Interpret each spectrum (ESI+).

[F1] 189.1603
84.082 : 100 "C5H10N+"
102.092 : 5 "C5H12NO+ loss of C4H9NO"
126.092 : 15 "C7H12NO+ loss of C2H9NO"
129.103 : 26 "C6H13N2O+ loss of C3H8O"
130.087 : 82 "C6H12NO2+ loss of C3H9N"
147.113 : 6 "C6H15N2O2+ loss of C3H6"
166.002 : 10
172.096 : 3
184.013 : 29
189.160 : 95 "precursor"
Best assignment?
Composition C9H21N2O2+; not identified further. (p = 1.00). Observed at 0.3 min.

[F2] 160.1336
83.050 : 11 "C5H7O+ loss of C3H11NO"
101.060 : 69 "C5H9O2+ loss of C3H9N"
102.092 : 7 "C5H12NO+ loss of C3H6O"
113.964 : 5
114.055 : 2
114.092 : 2
128.020 : 3
131.974 : 1
160.133 : 100 "precursor"
What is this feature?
Composition C8H18NO2+; not identified further. (p = 0.99). Observed at 0.4 min.

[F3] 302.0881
152.035 : 22 "C7H6NO3+"
166.050 : 14 "C8H8NO3+"
203.103 : 13
218.045 : 18 "C11H8NO4+ loss of CH8O4"
248.055 : 19 "C12H10NO5+ loss of 3 H2O"
256.130 : 14
266.066 : 24 "C12H12NO6+ loss of 2 H2O"
284.077 : 94 "C12H14NO7+ loss of H2O"
284.113 : 23
302.087 : 100 "precursor"
What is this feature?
Tentative composition C12H16NO8+. (p = 0.53). Observed at 0.5 min.

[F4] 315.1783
116.071 : 31 "C5H10NO2+"
145.076 : 21 "C9H9N2+"
175.119 : 31 "C6H15N4O2+"
200.114 : 21 "C7H14N5O2+"
218.125 : 28 "C7H16N5O3+ loss of C5H7NO"
239.103 : 25
255.146 : 17 "C11H19N4O3+ loss of CH4N2O"
272.172 : 100 "C11H22N5O3+ loss of HNCO"
298.151 : 43 "C12H20N5O4+ loss of NH3"
315.178 : 96 "precursor"
What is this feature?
C12H23N6O4+; most likely C12H22N6O4 as [M+H]+. No structure assigned. Class: Polypeptides. (p = 0.98). Observed at 0.7 min.

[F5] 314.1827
100.076 : 9 "C5H10NO+"
115.087 : 6 "C5H11N2O+"
116.071 : 48 "C5H10NO2+"
139.087 : 8 "C7H11N2O+"
142.098 : 10 "C6H12N3O+"
157.098 : 7 "C7H13N2O2+"
199.119 : 15 "C8H15N4O2+"
217.130 : 16 "C8H17N4O3+ loss of C5H7NO"
255.134 : 17 "C12H19N2O4+ loss of CH5N3"
314.183 : 100 "precursor"
What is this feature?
C13H24N5O4+; most likely C13H23N5O4 as [M+H]+. No structure assigned. Class: Carboxylic acids and derivatives. (p = 0.99). Observed at 1.0 min.
Structure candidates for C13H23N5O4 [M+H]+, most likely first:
- NC(N)=NCCCCC(=O)NCC(=O)N1CCCC1C(=O)O (in silico), p=0.20
- other, p=0.80

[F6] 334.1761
86.097 : 41 "C5H12N+"
130.065 : 9 "C9H8N+"
157.076 : 5 "C10H9N2+"
158.060 : 15 "C10H8NO+"
159.092 : 7 "C10H11N2+"
175.087 : 63 "C10H11N2O+"
203.082 : 17 "C11H11N2O2+"
204.065 : 5 "C11H10NO3+"
221.092 : 100 "C11H13N2O3+"
334.176 : 7 "precursor"
What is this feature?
C17H24N3O4+; most likely C17H23N3O4 as [M+H]+. No structure assigned. Class: Carboxylic acids and derivatives. (p = 0.96). Observed at 2.5 min.
Structure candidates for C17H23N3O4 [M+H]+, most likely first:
- CC(C)CC(N)C(=O)NC(CC1C(=O)Nc2ccccc21)C(=O)O (in silico), p=0.11
- other, p=0.89

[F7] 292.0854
97.029 : 67 "C5H5O2+"
104.053 : 80 "C4H10NS+"
130.050 : 49 "C5H8NO3+"
133.032 : 92 "C5H9O2S+"
150.059 : 94 "C5H12NO2S+"
178.054 : 32 "C6H12NO3S+"
200.074 : 65 "C9H14NO2S+ loss of C2H4O4"
218.085 : 43 "C9H16NO3S+ loss of C2H2O3"
246.080 : 100 "C10H16NO4S+ loss of CH2O2"
292.085 : 56 "precursor"
Which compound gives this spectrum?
C11H18NO6S+; most likely C11H17NO6S as [M+H]+. No structure assigned. Class: Carboxylic acids and derivatives. (p = 0.86). Observed at 2.5 min.
Structure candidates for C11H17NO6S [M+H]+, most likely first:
- CSCCC(NC(=O)C(=O)CCCC(=O)O)C(=O)O (in silico), p=0.10
- CSCCC(NC(=O)CCCC(=O)C(=O)O)C(=O)O (in silico), p=0.08
- other, p=0.82

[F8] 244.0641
85.029 : 3
87.027 : 14 "C4H7S+"
105.037 : 2
133.032 : 100 "C5H9O2S+"
244.064 : 15 "precursor"
What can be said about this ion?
Level 4: C10H13NO4S | [M+H]+. Observed at 2.5 min.

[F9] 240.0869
118.066 : 41 "C8H8N+"
138.055 : 6 "C7H8NO2+"
160.076 : 6 "C10H10NO+ loss of CH4O4"
162.055 : 10 "C9H8NO2+ loss of C2H6O3"
176.071 : 8 "C10H10NO2+ loss of CH2O2 + H2O"
180.066 : 100 "C9H10NO3+ loss of C2H4O2"
194.082 : 10 "C10H12NO3+ loss of CH2O2"
204.066 : 63 "C11H10NO3+ loss of 2 H2O"
222.076 : 14 "C11H12NO4+ loss of H2O"
240.087 : 26 "precursor"
Which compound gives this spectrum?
C11H14NO5+; most likely C11H13NO5 as [M+H]+. No structure assigned. (p = 0.96). Observed at 2.8 min.

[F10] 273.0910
84.081 : 4 "C5H10N+"
86.097 : 5 "C5H12N+"
106.066 : 7 "C7H8N+"
133.032 : 12 "C5H9O2S+"
161.071 : 69 "C9H9N2O+"
163.087 : 2
179.082 : 10 "C9H11N2O2+ loss of C2H6O2S"
209.075 : 18 "C10H13N2OS+ loss of CH2O2 + H2O"
255.081 : 6 "C11H15N2O3S+ loss of H2O"
273.091 : 100 "precursor"
Identity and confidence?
C11H17N2O4S+; most likely C11H16N2O4S as [M+H]+. No structure assigned. Class: Carboxylic acids and derivatives. (p = 0.82). Observed at 2.9 min.

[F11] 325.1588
84.081 : 14 "C5H10N+"
86.097 : 5 "C5H12N+"
106.066 : 5 "C7H8N+"
126.092 : 4 "C7H12NO+"
130.087 : 8 "C6H12NO2+"
154.069 : 14 "C8H12NS+"
238.126 : 3 "C13H20NOS+ loss of C3H5NO2"
277.154 : 4 "C15H21N2O3+ loss of CH4S"
283.148 : 6 "C14H23N2O2S+ loss of C2H2O"
325.158 : 100 "precursor"
What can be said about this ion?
C16H25N2O3S+ fits the precursor and fragments; [M+H]+ of C16H24N2O3S. Structure not assigned. Observed at 2.9 min.

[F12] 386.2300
83.061 : 2 "C4H7N2+"
86.097 : 3
95.061 : 4 "C5H7N2+"
110.072 : 29 "C5H8N3+"
112.088 : 4 "C5H10N3+"
116.071 : 2
156.077 : 13 "C6H10N3O2+"
340.223 : 26 "C17H30N3O4+ loss of CH2O2"
342.242 : 2
386.229 : 100 "precursor"
Identity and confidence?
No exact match. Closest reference: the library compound, CCCCCC(C)NC(Cc1cnc[nH]1)C(=O)O ([M+H]+ 254.1863), shifted by +132.0423 (+C5H8O4). (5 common, 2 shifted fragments) So [M+H]+ of C18H31N3O6. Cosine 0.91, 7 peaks. Observed at 3.1 min.

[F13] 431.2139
86.097 : 100 "C5H12N+"
90.977 : 8
116.071 : 41 "C5H10NO2+"
158.964 : 6
175.071 : 5 "C6H11N2O4+"
185.056 : 6 "C7H9N2O4+"
203.067 : 10 "C7H11N2O5+"
229.154 : 8 "C11H21N2O3+"
270.145 : 9 "C12H20N3O4+"
298.140 : 17 "C13H20N3O5+"
Annotation?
C18H31N4O8+; most likely C18H30N4O8 as [M+H]+. No structure assigned. Class: Polypeptides. (p = 0.99). Observed at 3.3 min.
Structure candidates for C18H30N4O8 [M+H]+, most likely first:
- CC(C)CC(NC(=O)C(CO)NC(=O)C(N)CC(=O)O)C(=O)N1CCCC1C(=O)O (in silico), p=0.05
- CCC(C)C(NC(=O)C(CO)NC(=O)C(N)CC(=O)O)C(=O)N1CCCC1C(=O)O (in silico), p=0.05
- CC(C)CC(NC(=O)C(CC(=O)O)NC(=O)C(N)CO)C(=O)N1CCCC1C(=O)O (in silico), p=0.04
- other, p=0.86

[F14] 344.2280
86.097 : 24
89.060 : 100 "C4H9O2+"
116.071 : 32
133.086 : 80 "C6H13O3+"
177.112 : 20 "C8H17O4+"
201.124 : 7
229.155 : 5
283.175 : 6 "C12H27O7+ loss of C2H7NO"
309.145 : 7
327.202 : 43 "C14H31O8+ loss of NH3"
Annotation?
Composition C14H34NO8+; not identified further. Class: Organooxygen compounds. (p = 1.00). Observed at 3.3 min.

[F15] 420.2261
100.076 : 25 "C5H10NO+"
116.071 : 48 "C5H10NO2+"
136.076 : 11 "C8H10NO+"
142.098 : 39 "C6H12N3O+"
217.134 : 18 "C13H17N2O+"
218.117 : 16 "C13H16NO2+"
260.140 : 14 "C14H18N3O2+"
305.161 : 9 "C15H21N4O3+"
323.172 : 16 "C15H23N4O4+ loss of C5H7NO"
420.224 : 100 "precursor"
What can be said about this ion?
C20H30N5O5+; most likely C20H29N5O5 as [M+H]+. No structure assigned. Class: Carboxylic acids and derivatives. (p = 0.93). Observed at 3.3 min.
Structure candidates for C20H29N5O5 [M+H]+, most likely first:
- NC(N)=NCCCCC(=O)NC(Cc1ccc(O)cc1)C(=O)N1CCCC1C(=O)O (in silico), p=0.23
- other, p=0.77

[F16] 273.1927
86.097 : 16 "C5H12N+"
100.076 : 11 "C5H10NO+"
133.032 : 9
142.098 : 6 "C6H12N3O+"
160.108 : 67 "C6H14N3O2+"
168.139 : 23 "C10H18NO+"
213.160 : 10 "C11H21N2O2+ loss of CH4N2O"
214.144 : 61 "C11H20NO3+ loss of CH5N3"
256.165 : 6 "C12H22N3O3+ loss of NH3"
273.192 : 100 "precursor"
Identity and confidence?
C12H25N4O3+; most likely C12H24N4O3 as [M+H]+. No structure assigned. Class: Carboxylic acids and derivatives. (p = 0.96). Observed at 3.4 min.
Structure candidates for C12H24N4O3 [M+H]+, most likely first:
- CCC(C)C(NC(=O)CCCCNC(=N)N)C(=O)O (in silico), p=0.18
- CC(C)CC(NC(=O)CCCCNC(=N)N)C(=O)O (in silico), p=0.04
- other, p=0.78

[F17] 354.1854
84.081 : 37 "C5H10N+"
86.097 : 6 "C5H12N+"
116.071 : 5 "C5H10NO2+"
126.092 : 9 "C7H12NO+"
130.087 : 25 "C6H12NO2+"
135.092 : 8 "C8H11N2+"
172.097 : 6 "C8H14NO3+"
183.095 : 4 "C9H15N2S+"
280.166 : 6 "C14H22N3O3+ loss of C3H6S"
354.185 : 100 "precursor"
Annotation?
Composition C17H28N3O3S+; not identified further. Class: Carboxylic acids and derivatives. (p = 0.94). Observed at 3.4 min.

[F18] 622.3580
84.081 : 17 "C5H10N+"
86.097 : 18 "C5H12N+"
120.081 : 62 "C8H10N+"
129.103 : 20 "C6H13N2O+"
147.113 : 21 "C6H15N2O2+"
177.103 : 15 "C10H13N2O+"
198.087 : 32 "C8H12N3O3+"
260.197 : 14 "C12H26N3O3+"
335.172 : 20
622.357 : 100 "precursor"
Best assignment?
C29H48N7O8+; most likely C29H47N7O8 as [M+H]+. No structure assigned. Class: Polypeptides. (p = 0.97). Observed at 3.4 min.
Structure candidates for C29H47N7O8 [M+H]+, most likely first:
- CC(C)CC(NC(=O)C(Cc1ccccc1)NC(=O)CNC(=O)C(CO)NC(=O)C(C)N)C(=O)NC(CCCCN)C(=O)O (in silico), p=0.11
- other, p=0.89

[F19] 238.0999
120.081 : 4
125.016 : 69 "C7H6Cl+ chlorobenzyl"
152.027 : 7 "C8H7ClN+ loss of C5H10O"
163.031 : 14 "C10H8Cl+ loss of C3H9NO"
179.062 : 53 "C11H12Cl+ loss of C2H5NO"
189.047 : 7 "C12H10Cl+ loss of CH7NO"
207.057 : 54 "C12H12ClO+ loss of CH5N"
220.089 : 59 "C13H15ClN+ loss of H2O"
221.165 : 5
238.100 : 100 "precursor"
What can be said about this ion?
Ketamine, C13H16ClNO, [M+H]+, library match (level 2). SMILES CNC1(c2ccccc2Cl)CCCCC1=O Regioisomers cannot be ruled out by MS2. Class: Benzenoids > Benzene and substituted derivatives. Observed at 3.8 min.

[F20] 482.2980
86.097 : 37 "C5H12N+"
127.087 : 52 "C6H11N2O+"
139.087 : 35 "C7H11N2O+"
155.082 : 100 "C7H11N2O2+"
183.149 : 33 "C10H19N2O+"
240.171 : 30 "C12H22N3O2+"
268.165 : 39 "C13H22N3O3+"
339.239 : 35 "C17H31N4O3+"
367.234 : 54 "C18H31N4O4+"
482.298 : 100 "precursor"
Identity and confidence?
C23H40N5O6+; most likely C23H39N5O6 as [M+H]+. No structure assigned. Class: Polypeptides. (p = 0.97). Observed at 3.8 min.

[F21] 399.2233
86.097 : 31 "C5H12N+"
114.055 : 32 "C5H8NO2+"
116.071 : 30 "C5H10NO2+"
120.081 : 7 "C8H10N+"
171.077 : 100 "C7H11N2O3+"
194.936 : 3
229.156 : 5 "C11H21N2O3+"
256.165 : 6
262.923 : 7
284.161 : 15 "C13H22N3O4+"
Annotation?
C18H31N4O6+; most likely C18H30N4O6 as [M+H]+. No structure assigned. Class: Polypeptides. (p = 0.99). Observed at 3.9 min.

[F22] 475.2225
86.097 : 3
104.053 : 2
116.071 : 3
120.081 : 2
171.077 : 16 "C7H11N2O3+"
183.150 : 8 "C10H19N2O+"
219.080 : 10
229.155 : 100 "C11H21N2O3+"
247.074 : 3
Which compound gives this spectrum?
Composition C20H35N4O7S+; not identified further. (p = 1.00). Observed at 4.3 min.

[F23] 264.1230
107.050 : 36 "C7H7O+"
116.071 : 100 "C5H10NO2+"
218.118 : 10 "C13H16NO2+ loss of CH2O2"
264.124 : 19 "precursor"
What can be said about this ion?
C14H18NO4+; most likely C14H17NO4 as [M+H]+. No structure assigned. Class: Carboxylic acids and derivatives. (p = 1.00). Observed at 4.3 min.
Structure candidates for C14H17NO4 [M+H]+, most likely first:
- O=C(O)C1CCCN1C(=O)CCc1ccc(O)cc1 (in silico), p=0.21
- other, p=0.79

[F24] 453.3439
100.113 : 26 "C6H14N+"
139.087 : 3 "C7H11N2O+"
182.154 : 7 "C11H20NO+"
209.165 : 27 "C12H21N2O+"
210.149 : 23 "C12H20NO2+"
226.191 : 9 "C12H24N3O+"
326.281 : 6 "C18H36N3O2+"
336.229 : 8 "C18H30N3O3+"
435.333 : 34 "C24H43N4O3+ loss of H2O"
453.344 : 100 "precursor"
What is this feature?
Composition C24H45N4O4+; not identified further. Class: Lactams. (p = 1.00). Observed at 4.4 min.

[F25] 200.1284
85.065 : 11 "C5H9O+"
88.969 : 3
116.071 : 100 "C5H10NO2+ loss of C5H8O"
128.951 : 14
135.946 : 5
146.962 : 8
153.956 : 3
154.123 : 6 "C9H16NO+ loss of CH2O2"
158.961 : 5
200.128 : 8 "precursor"
Identity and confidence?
C10H18NO3+; most likely C10H17NO3 as [M+H]+. No structure assigned. Class: Carboxylic acids and derivatives. (p = 0.94). Observed at 4.4 min.
Structure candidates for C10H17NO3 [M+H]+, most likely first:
- 1-(3-methylbutanoyl)pyrrolidine-2-carboxylic acid, CC(C)CC(=O)N1CCCC1C(=O)O, p=0.15
- 1-(2-methylbutanoyl)pyrrolidine-2-carboxylic acid, CCC(C)C(=O)N1CCCC1C(=O)O, p=0.06
- 1-pentanoylpyrrolidine-2-carboxylic acid, CCCCC(=O)N1CCCC1C(=O)O (in silico), p=0.03
- other, p=0.76

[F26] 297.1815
84.960 : 4
85.065 : 4 "C5H9O+"
154.123 : 100 "C9H16NO+"
158.928 : 3
182.118 : 73 "C10H16NO2+"
186.923 : 2
204.933 : 4
214.917 : 3
232.928 : 20
250.939 : 11
What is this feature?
C15H25N2O4+; most likely C15H24N2O4 as [M+H]+. No structure assigned. (p = 0.97). Observed at 4.5 min.

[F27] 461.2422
100.076 : 5 "C5H10NO+"
101.071 : 3
116.071 : 3
157.098 : 20 "C7H13N2O2+"
183.149 : 3
205.101 : 13
229.155 : 100 "C11H21N2O3+"
233.096 : 4
318.181 : 2
324.894 : 3
What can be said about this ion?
Composition C20H37N4O6S+; not identified further. Class: Carboxylic acids and derivatives. (p = 0.99). Observed at 4.6 min.

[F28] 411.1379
110.060 : 4 "C6H8NO+"
145.076 : 15 "C9H9N2+"
147.092 : 5 "C9H11N2+"
180.102 : 7 "C10H14NO2+"
193.080 : 100 "C10H13N2S+"
238.077 : 4
239.085 : 5
264.102 : 33 "C17H14NO2+"
317.129 : 3
411.137 : 13 "precursor"
What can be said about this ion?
Ion C22H23N2O4S+; neutral C22H22N2O4S, RDBE 13; structure open. Observed at 4.6 min.

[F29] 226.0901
87.027 : 8 "C4H7S+"
107.073 : 3
108.081 : 7 "C7H10N+"
124.076 : 5 "C7H10NO+"
133.032 : 41 "C5H9O2S+ loss of C6H7N"
134.096 : 3
152.071 : 100 "C8H10NO2+ loss of C3H6S"
162.007 : 3
180.084 : 3
226.090 : 20 "precursor"
Which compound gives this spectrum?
Best formula C11H15NO2S as [M+H]+; not identified further. Observed at 4.7 min.

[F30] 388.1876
86.097 : 5 "C5H12N+"
89.060 : 4
98.061 : 86 "C5H8NO+"
116.071 : 100 "C5H10NO2+"
126.055 : 73 "C6H8NO2+"
133.086 : 4
180.102 : 6 "C10H14NO2+"
181.106 : 9
245.129 : 44 "C14H17N2O2+"
273.122 : 8
What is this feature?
C20H26N3O5+; most likely C20H25N3O5 as [M+H]+. No structure assigned. Class: Carboxylic acids and derivatives. (p = 0.98). Observed at 4.8 min.
Structure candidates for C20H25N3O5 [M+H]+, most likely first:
- O=CN1CCCC1C(=O)NC(Cc1ccccc1)C(=O)N1CCCC1C(=O)O (in silico), p=0.20
- other, p=0.80

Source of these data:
Source: Mus musculus
Mass spectrometer: Q Exactive
Preparation in this study: Fecal samples extracted with methanol-water (4:1) with sulfadimethoxine internal standard; reverse-phase C18 LC-MS on Q Exactive, positive electrospray.
Treatment: iron-deficient diet
Material: feces
Extract: methanol-water (4:1)
Health: healthy
Time: day 96
Method: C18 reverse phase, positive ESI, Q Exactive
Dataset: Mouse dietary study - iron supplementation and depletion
